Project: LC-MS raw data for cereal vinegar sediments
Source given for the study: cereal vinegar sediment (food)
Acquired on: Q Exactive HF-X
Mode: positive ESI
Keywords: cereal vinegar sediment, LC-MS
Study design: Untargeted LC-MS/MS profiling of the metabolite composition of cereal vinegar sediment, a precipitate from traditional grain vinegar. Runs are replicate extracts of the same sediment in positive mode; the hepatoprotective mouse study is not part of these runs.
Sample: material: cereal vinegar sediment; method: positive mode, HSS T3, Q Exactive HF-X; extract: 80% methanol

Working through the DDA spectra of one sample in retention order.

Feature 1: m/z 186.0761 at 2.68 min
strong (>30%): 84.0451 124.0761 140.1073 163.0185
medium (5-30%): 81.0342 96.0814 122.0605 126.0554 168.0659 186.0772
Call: Ion formula C8H12NO4+; adduct and structure open.
Fragment ions: 186.0772 C8H12NO4+ (precursor); 168.0659 C8H10NO3+ (H2O lost); 126.0554 C6H8NO2+ (C2H4O2 lost); 124.0761 C7H10NO+ (CH2O3 lost); 122.0605 C7H8NO+ (CH2O2 + H2O lost); 96.0814 C6H10N+ (C2H2O4 lost); 84.0451 C4H6NO+ (C4H6O3 lost); 81.0342 C5H5O+ (C3H7NO3 lost)

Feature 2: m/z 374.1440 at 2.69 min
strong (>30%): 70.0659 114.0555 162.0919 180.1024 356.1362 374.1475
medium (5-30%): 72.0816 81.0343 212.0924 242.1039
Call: Ion formula probably C16H24NO9+.
Fragment ions: 374.1475 C16H24NO9+ (precursor); 356.1362 C16H22NO8+ (H2O lost); 242.1039 C11H16NO5+ (C5H8O4 lost); 212.0924 C10H14NO4+ (C6H10O5 lost); 180.1024 C10H14NO2+ (C6H10O7 lost); 162.0919 C10H12NO+; 114.0555 C5H8NO2+; 81.0343 C5H5O+; 72.0816 C4H10N+; 70.0659 C4H8N+

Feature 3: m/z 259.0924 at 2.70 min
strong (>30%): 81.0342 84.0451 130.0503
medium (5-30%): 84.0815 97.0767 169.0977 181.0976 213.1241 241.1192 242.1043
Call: Ion formula probably C10H15N2O6+. Class: Carboxylic acids and derivatives.
Fragment ions: 181.0976 C9H13N2O2+ (CH2O4 lost); 169.0977 C8H13N2O2+ (C2H2O4 lost); 130.0503 C5H8NO3+ (C5H7NO3 lost); 97.0767 C5H9N2+ (C5H6O6 lost); 84.0815 C5H10N+ (C5H5NO6 lost); 84.0451 C4H6NO+ (C6H9NO5 lost); 81.0342 C5H5O+ (C5H10N2O5 lost)

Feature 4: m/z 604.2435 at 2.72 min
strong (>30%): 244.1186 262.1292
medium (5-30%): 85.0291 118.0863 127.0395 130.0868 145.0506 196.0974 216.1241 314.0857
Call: Likely formula C23H41NO17 ([M+H]+, ion C23H42NO17+).
Fragment ions: 262.1292 C11H20NO6+; 244.1186 C11H18NO5+; 216.1241 C10H18NO4+; 196.0974 C10H14NO3+; 145.0506 C6H9O4+; 130.0868 C6H12NO2+; 127.0395 C6H7O3+; 118.0863 C5H12NO2+; 85.0291 C4H5O2+

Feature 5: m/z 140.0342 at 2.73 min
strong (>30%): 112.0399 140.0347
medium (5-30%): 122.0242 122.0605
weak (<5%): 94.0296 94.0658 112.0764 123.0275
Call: Likely formula C6H5NO3 ([M+H]+, ion C6H6NO3+).
Fragment ions: 140.0347 C6H6NO3+ (precursor); 122.0242 C6H4NO2+ (H2O lost); 112.0399 C5H6NO2+ (CO lost); 94.0296 C5H4NO+ (CH2O2 lost)
Possible structures for C6H5NO3 [M+H]+ (probability): 2-oxo-1H-pyridine-3-carboxylic acid, O=C(O)c1ccc[nH]c1=O 0.23; 5-hydroxy-6-oxo-1H-pyridine-2-carbaldehyde, O=Cc1ccc(O)c(=O)[nH]1 0.04; not listed 0.73

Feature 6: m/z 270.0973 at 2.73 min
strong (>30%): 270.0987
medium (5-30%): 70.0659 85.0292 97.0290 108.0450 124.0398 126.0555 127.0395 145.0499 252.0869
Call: Ion formula C12H16NO6+; adduct and structure open.
Fragment ions: 270.0987 C12H16NO6+ (precursor); 252.0869 C12H14NO5+ (H2O lost); 145.0499 C6H9O4+ (C6H7NO2 lost); 127.0395 C6H7O3+ (C6H9NO3 lost); 126.0555 C6H8NO2+ (C6H8O4 lost); 124.0398 C6H6NO2+ (C6H10O4 lost); 108.0450 C6H6NO+ (C6H10O5 lost); 97.0290 C5H5O2+ (C7H11NO4 lost); 85.0292 C4H5O2+ (C8H11NO4 lost); 70.0659 C4H8N+

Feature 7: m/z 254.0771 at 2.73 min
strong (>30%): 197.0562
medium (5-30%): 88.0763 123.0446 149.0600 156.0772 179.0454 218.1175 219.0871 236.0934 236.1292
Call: Ion C10H12N3O5+; neutral C10H11N3O5, RDBE 7; structure open.
Fragment ions: 197.0562 C8H9N2O4+ (C2H3NO lost); 179.0454 C8H7N2O3+ (C2H5NO2 lost); 156.0772 C6H10N3O2+ (C4H2O3 lost); 149.0600 C9H9O2+ (CH3N3O3 lost); 123.0446 C7H7O2+ (C3H5N3O3 lost)

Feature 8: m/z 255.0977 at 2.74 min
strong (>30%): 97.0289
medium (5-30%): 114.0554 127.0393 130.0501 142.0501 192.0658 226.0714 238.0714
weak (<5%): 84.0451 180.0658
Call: Ion formula C11H15N2O5+; adduct and structure open.
Fragment ions: 238.0714 C11H12NO5+ (NH3 lost); 226.0714 C10H12NO5+ (CH3N lost); 192.0658 C10H10NO3+ (CH5NO2 lost); 142.0501 C6H8NO3+ (C5H7NO2 lost); 130.0501 C5H8NO3+ (C6H7NO2 lost); 127.0393 C6H7O3+ (C5H8N2O2 lost); 114.0554 C5H8NO2+ (C6H7NO3 lost); 97.0289 C5H5O2+ (C6H10N2O3 lost); 84.0451 C4H6NO+ (C7H9NO4 lost)
